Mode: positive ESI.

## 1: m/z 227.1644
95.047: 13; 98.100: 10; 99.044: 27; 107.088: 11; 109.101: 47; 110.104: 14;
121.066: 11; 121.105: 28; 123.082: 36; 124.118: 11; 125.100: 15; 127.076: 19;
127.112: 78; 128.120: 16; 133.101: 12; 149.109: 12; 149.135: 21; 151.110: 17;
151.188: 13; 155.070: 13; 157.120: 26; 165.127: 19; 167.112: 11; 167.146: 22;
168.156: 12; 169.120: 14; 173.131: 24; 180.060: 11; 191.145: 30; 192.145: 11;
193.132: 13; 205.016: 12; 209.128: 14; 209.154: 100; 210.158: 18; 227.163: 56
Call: Composition C13H23O3+; not identified further. tR 3.0 min.
Peak assignments: m/z 99.044 C5H7O2+; m/z 109.101 C8H13+; m/z 121.066 C8H9O+; m/z 123.082 C8H11O+; m/z 127.076 C7H11O2+; m/z 127.112 C8H15O+; m/z 133.101 C10H13+ (loss of C3H10O3); m/z 155.070 C8H11O3+ (loss of C5H12); m/z 165.127 C11H17O+ (loss of C2H6O2); m/z 173.131 C13H17+ (loss of 3 H2O); m/z 191.145 C13H19O+ (loss of 2 H2O); m/z 209.154 C13H21O2+ (loss of H2O); m/z 227.163 C13H23O3+ (precursor)

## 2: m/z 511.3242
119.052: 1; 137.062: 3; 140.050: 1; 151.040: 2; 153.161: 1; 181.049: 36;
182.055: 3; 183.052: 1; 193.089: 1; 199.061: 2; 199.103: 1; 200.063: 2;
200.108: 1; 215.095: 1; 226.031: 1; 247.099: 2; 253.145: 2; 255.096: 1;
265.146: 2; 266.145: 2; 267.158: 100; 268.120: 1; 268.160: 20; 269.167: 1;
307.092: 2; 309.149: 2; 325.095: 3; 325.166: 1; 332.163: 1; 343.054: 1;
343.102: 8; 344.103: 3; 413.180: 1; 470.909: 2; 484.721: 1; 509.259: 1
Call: Composition C26H48NaO8+; not identified further. tR 3.0 min.

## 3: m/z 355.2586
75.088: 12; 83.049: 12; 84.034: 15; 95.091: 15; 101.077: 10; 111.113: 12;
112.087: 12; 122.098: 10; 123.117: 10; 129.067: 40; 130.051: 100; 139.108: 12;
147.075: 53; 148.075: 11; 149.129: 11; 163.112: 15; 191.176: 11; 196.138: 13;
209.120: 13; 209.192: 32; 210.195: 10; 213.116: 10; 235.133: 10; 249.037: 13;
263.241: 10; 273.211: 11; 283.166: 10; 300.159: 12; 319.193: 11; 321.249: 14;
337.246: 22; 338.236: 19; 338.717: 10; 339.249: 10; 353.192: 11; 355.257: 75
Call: Composition C19H35N2O4+; not identified further. Class: Carboxylic acids and derivatives. tR 5.3 min.
Peak assignments: m/z 83.049 C5H7O+; m/z 122.098 C8H12N+; m/z 123.117 C9H15+; m/z 129.067 C5H9N2O2+; m/z 130.051 C5H8NO3+; m/z 147.075 C5H11N2O3+; m/z 149.129 C6H17N2O2+; m/z 163.112 C11H15O+; m/z 191.176 C9H23N2O2+; m/z 209.192 C14H25O+; m/z 283.166 C14H23N2O4+ (loss of C5H12); m/z 337.246 C19H33N2O3+ (loss of H2O); m/z 338.236 C19H32NO4+ (loss of NH3); m/z 355.257 C19H35N2O4+ (precursor)

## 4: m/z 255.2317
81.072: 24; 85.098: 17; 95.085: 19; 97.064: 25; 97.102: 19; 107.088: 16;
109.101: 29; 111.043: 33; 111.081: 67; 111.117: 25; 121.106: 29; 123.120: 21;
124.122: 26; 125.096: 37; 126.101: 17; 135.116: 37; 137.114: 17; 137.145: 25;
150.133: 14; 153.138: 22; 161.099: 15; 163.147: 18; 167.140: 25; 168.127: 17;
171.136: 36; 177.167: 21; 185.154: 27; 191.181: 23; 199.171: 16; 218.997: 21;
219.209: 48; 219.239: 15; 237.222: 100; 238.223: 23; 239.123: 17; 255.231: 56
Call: Composition C16H31O2+; not identified further. tR 6.1 min.
Peak assignments: m/z 95.085 C7H11+; m/z 97.064 C6H9O+; m/z 97.102 C7H13+; m/z 109.101 C8H13+; m/z 111.081 C7H11O+; m/z 111.117 C8H15+; m/z 125.096 C8H13O+; m/z 135.116 C10H15+; m/z 171.136 C10H19O2+ (loss of C6H12); m/z 185.154 C11H21O2+ (loss of C5H10); m/z 191.181 C14H23+ (loss of C2H8O2); m/z 199.171 C12H23O2+ (loss of C4H8); m/z 219.209 C16H27+ (loss of 2 H2O); m/z 237.222 C16H29O+ (loss of H2O); m/z 255.231 C16H31O2+ (precursor)

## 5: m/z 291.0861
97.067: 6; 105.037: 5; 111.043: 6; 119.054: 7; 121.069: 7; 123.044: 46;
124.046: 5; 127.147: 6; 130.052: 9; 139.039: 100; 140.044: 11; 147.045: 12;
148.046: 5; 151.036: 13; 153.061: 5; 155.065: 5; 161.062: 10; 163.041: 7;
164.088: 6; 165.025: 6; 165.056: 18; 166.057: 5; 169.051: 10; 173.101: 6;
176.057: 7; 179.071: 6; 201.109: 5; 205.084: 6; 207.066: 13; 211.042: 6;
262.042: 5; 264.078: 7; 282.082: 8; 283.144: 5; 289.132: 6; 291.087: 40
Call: Level 3: C15H14O6 | [M+H]+ | epicatechin or isomer | c1(O)cc(O)cc2c1CC(O)C(c1ccc(O)c(O)c1)O2 The spectrum does not separate it from 3`,4,4`,5,7-Pentahydroxyflavan (Oc1cc(O)c2c(c1)OC(c1ccc(O)c(O)c1)CC2O). (Phenylpropanoids and polyketides > Flavonoids). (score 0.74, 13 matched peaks). tR 2.0 min.
Peak assignments: m/z 123.044 C7H7O2+; m/z 139.039 C7H7O3+; m/z 147.045 C9H7O2+; m/z 161.062 C10H9O2+; m/z 163.041 C9H7O3+; m/z 165.056 C9H9O3+; m/z 169.051 C8H9O4+; m/z 179.071 C10H11O3+; m/z 207.066 C11H11O4+ (loss of C4H4O2); m/z 291.087 C15H15O6+ (precursor)

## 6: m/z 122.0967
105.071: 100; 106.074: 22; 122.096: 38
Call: Composition C8H12N+; not identified further. Class: Benzene and substituted derivatives. tR 0.8 min.
Peak assignments: m/z 105.071 C8H9+ (loss of NH3); m/z 122.096 C8H12N+ (precursor)

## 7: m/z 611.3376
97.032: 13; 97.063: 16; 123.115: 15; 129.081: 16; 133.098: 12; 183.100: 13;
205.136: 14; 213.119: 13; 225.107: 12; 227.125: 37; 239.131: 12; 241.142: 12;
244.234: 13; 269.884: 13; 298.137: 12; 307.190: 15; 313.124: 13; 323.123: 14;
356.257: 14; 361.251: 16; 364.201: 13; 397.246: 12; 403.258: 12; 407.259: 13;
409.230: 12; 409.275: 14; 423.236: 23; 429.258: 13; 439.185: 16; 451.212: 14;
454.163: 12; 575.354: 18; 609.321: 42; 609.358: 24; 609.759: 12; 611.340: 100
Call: No confident match or formula. tR 5.3 min.

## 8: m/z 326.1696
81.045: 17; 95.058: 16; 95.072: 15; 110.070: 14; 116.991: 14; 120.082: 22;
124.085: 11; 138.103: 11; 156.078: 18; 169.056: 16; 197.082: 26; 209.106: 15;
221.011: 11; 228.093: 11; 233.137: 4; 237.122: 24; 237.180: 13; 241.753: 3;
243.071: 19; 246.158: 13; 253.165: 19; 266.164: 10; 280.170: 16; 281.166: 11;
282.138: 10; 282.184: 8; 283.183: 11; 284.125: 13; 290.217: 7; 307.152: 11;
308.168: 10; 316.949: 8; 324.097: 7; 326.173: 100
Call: No annotation. tR 1.9 min.

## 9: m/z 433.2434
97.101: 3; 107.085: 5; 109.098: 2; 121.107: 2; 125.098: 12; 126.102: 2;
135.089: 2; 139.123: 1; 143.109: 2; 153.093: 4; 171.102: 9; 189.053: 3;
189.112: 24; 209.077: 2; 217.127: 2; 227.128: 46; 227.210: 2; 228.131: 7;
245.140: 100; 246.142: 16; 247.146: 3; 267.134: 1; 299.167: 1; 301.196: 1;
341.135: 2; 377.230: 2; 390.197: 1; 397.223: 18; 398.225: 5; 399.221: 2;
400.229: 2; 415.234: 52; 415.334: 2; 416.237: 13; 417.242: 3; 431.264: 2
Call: Best ion formula, uncertain: C21H37O9+. tR 4.3 min.
Peak assignments: m/z 107.085 C8H11+; m/z 125.098 C8H13O+; m/z 171.102 C9H15O3+; m/z 189.112 C9H17O4+; m/z 227.128 C12H19O4+; m/z 245.140 C12H21O5+; m/z 397.223 C21H33O7+ (loss of 2 H2O); m/z 415.234 C21H35O8+ (loss of H2O)

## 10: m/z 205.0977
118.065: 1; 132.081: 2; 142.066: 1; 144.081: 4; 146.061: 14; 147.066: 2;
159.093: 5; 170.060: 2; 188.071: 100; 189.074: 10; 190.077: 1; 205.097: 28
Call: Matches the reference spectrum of Tryptophan. Formula C11H12N2O2, ion [M+H]+, structure NC(Cc1c[nH]c2ccccc12)C(=O)O. Could also be O=C(O)CNCc1c[nH]c2ccccc12. Belongs to Indoles and derivatives. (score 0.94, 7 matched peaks). tR 1.2 min.
Peak assignments: m/z 118.065 C8H8N+ (loss of C3H5NO2); m/z 132.081 C9H10N+ (loss of C2H3NO2); m/z 144.081 C10H10N+ (loss of CH3NO2); m/z 146.061 C9H8NO+ (loss of C2H5NO); m/z 159.093 C10H11N2+ (loss of CH2O2); m/z 170.060 C11H8NO+ (loss of H2O + NH3); m/z 188.071 C11H10NO2+ (loss of NH3); m/z 205.097 C11H13N2O2+ (precursor)

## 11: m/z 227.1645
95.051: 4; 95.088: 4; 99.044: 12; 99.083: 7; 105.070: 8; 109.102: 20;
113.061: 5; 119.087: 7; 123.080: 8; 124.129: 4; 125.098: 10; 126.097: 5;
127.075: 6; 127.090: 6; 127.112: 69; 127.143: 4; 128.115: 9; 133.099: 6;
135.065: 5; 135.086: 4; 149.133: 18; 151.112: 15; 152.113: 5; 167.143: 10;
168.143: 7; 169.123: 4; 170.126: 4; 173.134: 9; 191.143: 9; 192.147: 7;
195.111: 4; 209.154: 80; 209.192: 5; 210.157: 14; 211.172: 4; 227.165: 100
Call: Composition C13H23O3+; not identified further. tR 3.0 min.
Peak assignments: m/z 95.051 C6H7O+; m/z 99.044 C5H7O2+; m/z 105.070 C8H9+; m/z 109.102 C8H13+; m/z 113.061 C6H9O2+; m/z 119.087 C9H11+; m/z 123.080 C8H11O+; m/z 125.098 C8H13O+; m/z 127.075 C7H11O2+; m/z 127.112 C8H15O+; m/z 133.099 C10H13+ (loss of C3H10O3); m/z 149.133 C11H17+ (loss of C2H6O3); m/z 151.112 C10H15O+ (loss of C3H8O2); m/z 167.143 C11H19O+ (loss of C2H4O2); m/z 169.123 C10H17O2+ (loss of C3H6O); m/z 173.134 C13H17+ (loss of 3 H2O); m/z 191.143 C13H19O+ (loss of 2 H2O); m/z 209.154 C13H21O2+ (loss of H2O); m/z 227.165 C13H23O3+ (precursor)

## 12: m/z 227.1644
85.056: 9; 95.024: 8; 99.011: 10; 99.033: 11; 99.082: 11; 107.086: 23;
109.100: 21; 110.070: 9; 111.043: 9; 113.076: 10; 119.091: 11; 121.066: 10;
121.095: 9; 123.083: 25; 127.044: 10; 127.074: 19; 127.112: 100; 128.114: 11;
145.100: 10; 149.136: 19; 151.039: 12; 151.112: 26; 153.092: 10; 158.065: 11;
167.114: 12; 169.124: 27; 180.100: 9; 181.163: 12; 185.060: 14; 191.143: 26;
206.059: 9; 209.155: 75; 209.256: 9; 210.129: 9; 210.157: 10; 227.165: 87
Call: Composition C13H23O3+; not identified further. tR 2.9 min.
Peak assignments: m/z 99.082 C6H11O+; m/z 107.086 C8H11+; m/z 109.100 C8H13+; m/z 111.043 C6H7O2+; m/z 121.066 C8H9O+; m/z 127.074 C7H11O2+; m/z 127.112 C8H15O+; m/z 145.100 C11H13+ (loss of C2H10O3); m/z 151.112 C10H15O+ (loss of C3H8O2); m/z 153.092 C9H13O2+ (loss of C4H10O); m/z 169.124 C10H17O2+ (loss of C3H6O); m/z 191.143 C13H19O+ (loss of 2 H2O); m/z 209.155 C13H21O2+ (loss of H2O); m/z 227.165 C13H23O3+ (precursor)

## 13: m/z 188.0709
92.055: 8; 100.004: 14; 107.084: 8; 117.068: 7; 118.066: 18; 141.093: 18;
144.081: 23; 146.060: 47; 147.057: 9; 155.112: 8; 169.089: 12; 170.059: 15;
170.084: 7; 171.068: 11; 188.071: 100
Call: Composition C11H10NO2+; not identified further. tR 1.1 min.
Peak assignments: m/z 117.068 C9H9+ (loss of C2HNO2); m/z 118.066 C8H8N+ (loss of C3H2O2); m/z 144.081 C10H10N+ (loss of CO2); m/z 146.060 C9H8NO+ (loss of C2H2O); m/z 170.059 C11H8NO+ (loss of H2O); m/z 188.071 C11H10NO2+ (precursor)

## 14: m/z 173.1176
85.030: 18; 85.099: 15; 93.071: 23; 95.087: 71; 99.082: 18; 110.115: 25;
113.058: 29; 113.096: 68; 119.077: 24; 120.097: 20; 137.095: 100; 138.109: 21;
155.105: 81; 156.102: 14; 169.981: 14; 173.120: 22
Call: Composition C9H17O3+; not identified further. tR 3.6 min.
Peak assignments: m/z 85.030 C4H5O2+ (loss of C5H12O); m/z 85.099 C6H13+ (loss of C3H4O3); m/z 93.071 C7H9+ (loss of C2H8O3); m/z 95.087 C7H11+ (loss of C2H6O3); m/z 99.082 C6H11O+ (loss of C3H6O2); m/z 113.058 C6H9O2+ (loss of C3H8O); m/z 113.096 C7H13O+ (loss of C2H4O2); m/z 137.095 C9H13O+ (loss of 2 H2O); m/z 155.105 C9H15O2+ (loss of H2O)

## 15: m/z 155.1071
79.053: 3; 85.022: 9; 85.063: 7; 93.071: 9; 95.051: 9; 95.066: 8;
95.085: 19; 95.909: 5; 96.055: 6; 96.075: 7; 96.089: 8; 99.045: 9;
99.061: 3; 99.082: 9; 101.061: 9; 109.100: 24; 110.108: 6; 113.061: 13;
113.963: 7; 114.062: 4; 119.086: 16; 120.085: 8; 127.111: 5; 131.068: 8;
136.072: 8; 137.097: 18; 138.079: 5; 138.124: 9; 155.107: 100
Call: Composition C9H15O2+; not identified further. tR 3.5 min.
Possible structures for C9H14O2 [M+H]+ (probability): 5-pentyl-3H-furan-2-one, CCCCCC1=CCC(=O)O1: 0.09; Octahydrocoumarin, trans-(-)-, O=C1CCC2CCCCC2O1: 0.07; 3-pentylideneoxolan-2-one, CCCCC=C1CCOC1=O: 0.05; none of these: 0.79
Peak assignments: m/z 79.053 C6H7+ (loss of C3H8O2); m/z 93.071 C7H9+ (loss of C2H6O2); m/z 95.051 C6H7O+ (loss of C3H8O); m/z 95.085 C7H11+ (loss of C2H4O2); m/z 99.045 C5H7O2+ (loss of C4H8); m/z 99.082 C6H11O+ (loss of C3H4O); m/z 101.061 C5H9O2+ (loss of C4H6); m/z 109.100 C8H13+ (loss of CH2O2); m/z 113.061 C6H9O2+ (loss of C3H6); m/z 119.086 C9H11+ (loss of 2 H2O); m/z 127.111 C8H15O+ (loss of CO); m/z 137.097 C9H13O+ (loss of H2O); m/z 155.107 C9H15O2+ (precursor)

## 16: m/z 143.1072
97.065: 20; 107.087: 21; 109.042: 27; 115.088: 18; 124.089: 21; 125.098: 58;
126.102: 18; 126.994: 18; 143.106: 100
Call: Ion C8H15O2+, likely [M+H]+ of C8H14O2; structure open. tR 1.6 min.
Possible structures for C8H14O2 [M+H]+ (probability): CCCC1CCCC(=O)O1: 0.41; gamma-Octanolactone, CCCCC1CCC(=O)O1: 0.09; 4-hydroxy-2,4-dimethylcyclohexan-1-one, CC1CC(C)(O)CCC1=O: 0.04; none of these: 0.46
Peak assignments: m/z 97.065 C6H9O+ (loss of C2H6O); m/z 107.087 C8H11+ (loss of 2 H2O); m/z 125.098 C8H13O+ (loss of H2O); m/z 143.106 C8H15O2+ (precursor)

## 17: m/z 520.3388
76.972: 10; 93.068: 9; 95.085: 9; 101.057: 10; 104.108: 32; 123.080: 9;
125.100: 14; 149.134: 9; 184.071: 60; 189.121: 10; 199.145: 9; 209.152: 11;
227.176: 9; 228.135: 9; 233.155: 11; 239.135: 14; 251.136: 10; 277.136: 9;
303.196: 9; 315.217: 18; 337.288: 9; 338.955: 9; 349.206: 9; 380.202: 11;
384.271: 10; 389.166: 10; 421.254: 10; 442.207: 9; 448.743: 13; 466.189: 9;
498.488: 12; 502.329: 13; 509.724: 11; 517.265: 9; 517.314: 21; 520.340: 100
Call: lysophosphatidylcholine; LPC 18:2; C26H50NO7P; [M+H]+. The chain is known only by its carbons and double bonds. tR 5.7 min.
Peak assignments: m/z 95.085 C7H11+; m/z 104.108 C5H14NO+; m/z 123.080 C8H11O+; m/z 149.134 C11H17+; m/z 209.152 C13H21O2+; m/z 228.135 C8H23NO4P+; m/z 233.155 C15H21O2+; m/z 421.254 C24H38O4P+ (loss of C2H13NO3); m/z 502.329 C26H49NO6P+ (loss of H2O); m/z 520.340 C26H51NO7P+ (precursor)

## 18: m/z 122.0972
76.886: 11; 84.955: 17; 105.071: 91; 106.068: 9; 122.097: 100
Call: Composition C8H12N+; not identified further. tR 0.9 min.
Peak assignments: m/z 105.071 C8H9+ (loss of NH3); m/z 122.097 C8H12N+ (precursor)

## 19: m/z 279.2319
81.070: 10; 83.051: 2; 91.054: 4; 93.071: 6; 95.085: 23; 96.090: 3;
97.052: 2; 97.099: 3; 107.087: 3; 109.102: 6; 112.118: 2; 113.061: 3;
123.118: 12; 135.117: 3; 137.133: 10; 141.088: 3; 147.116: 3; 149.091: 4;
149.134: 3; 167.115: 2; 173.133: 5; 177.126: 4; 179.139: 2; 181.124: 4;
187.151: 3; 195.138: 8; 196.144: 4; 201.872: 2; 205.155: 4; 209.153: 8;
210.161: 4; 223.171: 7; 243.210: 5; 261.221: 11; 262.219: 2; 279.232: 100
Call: [M+H]+ of C18H30O2. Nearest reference: FA 18:3; the fit is partial. Class: fatty acid. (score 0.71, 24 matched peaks). tR 5.9 min.
Peak assignments: m/z 81.070 C6H9+; m/z 93.071 C7H9+; m/z 95.085 C7H11+; m/z 107.087 C8H11+; m/z 109.102 C8H13+; m/z 123.118 C9H15+; m/z 135.117 C10H15+; m/z 137.133 C10H17+; m/z 147.116 C11H15+; m/z 149.134 C11H17+; m/z 177.126 C12H17O+; m/z 181.124 C11H17O2+ (loss of C7H14); m/z 195.138 C12H19O2+ (loss of C6H12); m/z 209.153 C13H21O2+ (loss of C5H10); m/z 223.171 C14H23O2+ (loss of C4H8); m/z 243.210 C18H27+ (loss of 2 H2O); m/z 261.221 C18H29O+ (loss of H2O); m/z 279.232 C18H31O2+ (precursor)

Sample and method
Sample origin: Homo sapiens
Mass spectrometer: maXis
Sample metadata: method: reverse phase C18, positive ESI, Maxis Impact II; material: skin swab, chest; time: Week 9; clinical group: healthy
Project: Lululemon clothes study
MassIVE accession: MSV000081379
